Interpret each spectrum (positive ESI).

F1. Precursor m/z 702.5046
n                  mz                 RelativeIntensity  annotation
1                  81.070             4
2                  87.044             4
3                  125.097            4
4                  175.146            4
5                  184.072            35                 C5H15NO4P+
6                  197.146            4
7                  263.241            4
8                  264.268            13                 C18H34N+
9                  273.185            4
10                 282.275            3
11                 306.277            5                  C20H36NO+
12                 561.486            100                C36H65O4+
13                 562.490            33
14                 563.489            9
15                 564.534            7                  C36H70NO3+
16                 682.560            12
17                 683.566            5
18                 698.935            5
19                 699.460            4
20                 699.526            6
21                 700.457            7
22                 702.509            42                 C38H73NO8P+ (precursor)
What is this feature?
The ion is C38H73NO8P+. Estimated probability 1.00. Retention 759 s.

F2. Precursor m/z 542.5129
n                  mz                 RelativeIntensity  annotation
1                  216.134            3
2                  219.212            4
3                  240.268            8                  C16H34N+
4                  252.268            15                 C17H34N+
5                  253.271            3
6                  254.249            3
7                  256.269            3
8                  257.263            4
9                  266.284            6                  C18H36N+
10                 270.278            31                 C17H36NO+
11                 271.281            9
12                 284.295            3
13                 288.288            4                  C17H38NO2+
14                 311.291            3
15                 312.294            5
16                 506.492            14                 C33H64NO2+ loss of 2 H2O
17                 507.495            6
18                 524.503            74                 C33H66NO3+ loss of H2O
19                 525.506            17
20                 526.512            5
21                 540.535            6
22                 542.514            100                C33H68NO4+ (precursor)
What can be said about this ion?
Likely formula C33H67NO4 ([M+H]+, ion C33H68NO4+). Class: Sphingolipids. Estimated probability 0.95. Retention 763 s.

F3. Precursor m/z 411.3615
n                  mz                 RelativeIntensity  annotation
1                  81.070             2                  C6H9+
2                  97.064             13                 C6H9O+
3                  97.102             1
4                  98.069             2
5                  109.064            17                 C7H9O+
6                  109.100            1
7                  111.116            2                  C8H15+
8                  123.083            5
9                  133.100            2                  C10H13+
10                 147.115            1
11                 149.134            2
12                 151.152            2
13                 163.111            2                  C11H15O+
14                 171.116            2                  C13H15+
15                 177.126            2
16                 189.157            1
17                 203.182            1
18                 257.204            2
19                 271.207            2
20                 299.239            3
21                 313.250            6
22                 411.360            100                C29H47O+ (precursor)
What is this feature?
Likely formula C29H46O ([M+H]+, ion C29H47O+). Estimated probability 0.93. Retention 785 s.
Ranked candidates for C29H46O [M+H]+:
Stigmasta-4,22-dien-3-one, CCC(C=CC(C)C1CCC2C3CCC4=CC(=O)CCC4(C)C3CCC12C)C(C)C 21%
C=C(CCC(C)C1CCC2C3CCC4=CC(=O)CCC4(C)C3CCC12C)C(C)CC 3%
other 76%

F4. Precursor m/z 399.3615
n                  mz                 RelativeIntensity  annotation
1                  95.085             2                  C7H11+
2                  97.065             16                 C6H9O+
3                  109.065            14                 C7H9O+
4                  111.113            1
5                  123.079            4                  C8H11O+
6                  133.100            4                  C10H13+
7                  135.114            2
8                  151.146            2
9                  163.149            1
10                 175.145            3
11                 177.127            2                  C12H17O+
12                 189.161            2
13                 201.163            1                  C15H21+
14                 215.178            2                  C16H23+
15                 255.214            2
16                 289.285            1
17                 297.255            2                  C22H33+
18                 381.351            6                  C28H45+ loss of H2O
19                 382.348            2
20                 397.191            2
21                 397.311            1
22                 399.362            100                C28H47O+ (precursor)
Which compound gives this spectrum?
The ion is C28H47O+. Class: Steroids and steroid derivatives. Estimated probability 1.00. Retention 800 s.
Ranked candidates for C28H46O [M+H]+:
CCC(C)CCCC(C)C1CCC2C3CCC4=CC(=O)CCC4(C)C3CCC12C 31%
Dihydrotachysterol, CC1CCC(O)CC1=CC=C1CCCC2(C)C1CCC2C(C)C=CC(C)C(C)C 6%
CC(C)CCCC(C)C1CCC2C3C(C)CC4=CC(=O)CCC4(C)C3CCC12C 6%
campest-4-en-3-one, CC(C)C(C)CCC(C)C1CCC2C3CCC4=CC(=O)CCC4(C)C3CCC12C 6%
CCC(CCCC(C)C)C1CCC2C3CCC4=CC(=O)CCC4(C)C3CCC12C 5%
other 46%

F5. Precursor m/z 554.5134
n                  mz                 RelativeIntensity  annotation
1                  142.936            6
2                  252.269            28
3                  253.271            5
4                  264.268            100                C18H34N+
5                  265.272            23
6                  282.278            15                 C18H36NO+
7                  312.254            6
8                  330.259            4
9                  518.491            8                  C34H64NO2+ loss of 2 H2O
10                 519.492            5
11                 536.502            50                 C34H66NO3+ loss of H2O
12                 537.505            14
13                 538.519            4
14                 554.516            4                  C34H68NO4+ (precursor)
Identity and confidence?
Likely formula C34H67NO4 ([M+H]+, ion C34H68NO4+). Class: Organooxygen compounds. Estimated probability 0.97. Retention 803 s.

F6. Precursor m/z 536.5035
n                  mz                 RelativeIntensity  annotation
1                  84.045             9                  C4H6NO+
2                  107.068            8
3                  123.044            8                  C7H7O2+
4                  135.076            9
5                  135.116            12                 C10H15+
6                  163.150            13
7                  252.267            14                 C17H34N+
8                  257.274            12
9                  262.254            56
10                 264.267            100                C18H34N+
11                 265.273            25
12                 282.277            40
13                 323.188            8
14                 333.199            8
15                 379.284            9
16                 473.328            9
17                 479.477            8
18                 518.494            44
19                 519.502            13
20                 534.388            13
21                 534.468            10
22                 536.507            35                 C34H66NO3+ (precursor)
What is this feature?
Lipid: Cer 18:1;O2/16:1 (C34H65NO3, [M+H]+). Possibly an in-source product of F5. Retention 803 s.

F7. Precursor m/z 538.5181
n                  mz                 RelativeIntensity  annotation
1                  252.268            11                 C17H34N+
2                  264.268            100                C18H34N+
3                  265.271            18
4                  282.280            18
5                  502.497            4                  C34H64NO+ loss of 2 H2O
6                  520.508            61                 C34H66NO2+ loss of H2O
7                  521.513            20
8                  522.515            5
What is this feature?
Likely formula C34H67NO3 ([M+H]+, ion C34H68NO3+). Class: Sphingolipids. Estimated probability 1.00. Retention 830 s.

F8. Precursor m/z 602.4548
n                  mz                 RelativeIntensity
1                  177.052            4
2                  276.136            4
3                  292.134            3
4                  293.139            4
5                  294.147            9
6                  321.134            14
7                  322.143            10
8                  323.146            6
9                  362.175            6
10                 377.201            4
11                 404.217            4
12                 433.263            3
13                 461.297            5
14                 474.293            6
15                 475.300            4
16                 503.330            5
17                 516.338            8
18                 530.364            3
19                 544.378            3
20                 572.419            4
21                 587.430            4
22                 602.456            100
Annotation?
Unassigned. Retention 837 s.

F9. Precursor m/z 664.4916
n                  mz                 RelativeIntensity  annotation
1                  109.101            7                  C8H13+
2                  133.102            5
3                  135.078            6
4                  151.072            7
5                  177.128            5
6                  202.123            17
7                  203.126            6
8                  439.196            7
9                  495.271            8
10                 523.466            7
11                 574.425            7
12                 604.452            6
13                 616.480            15
14                 618.426            6
15                 618.463            6
16                 619.449            7
17                 646.471            13
18                 647.476            5
19                 661.508            12
20                 662.475            14
21                 662.512            10
22                 664.491            100                C35H71NO8P+ (precursor)
Best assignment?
Level 3: PE 30:0 | C35H70NO8P | [M+H]+. Retention 839 s.

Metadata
Sample origin: Mus musculus
MS platform: maXis
Health: autism spectrum disorder model
Dataset: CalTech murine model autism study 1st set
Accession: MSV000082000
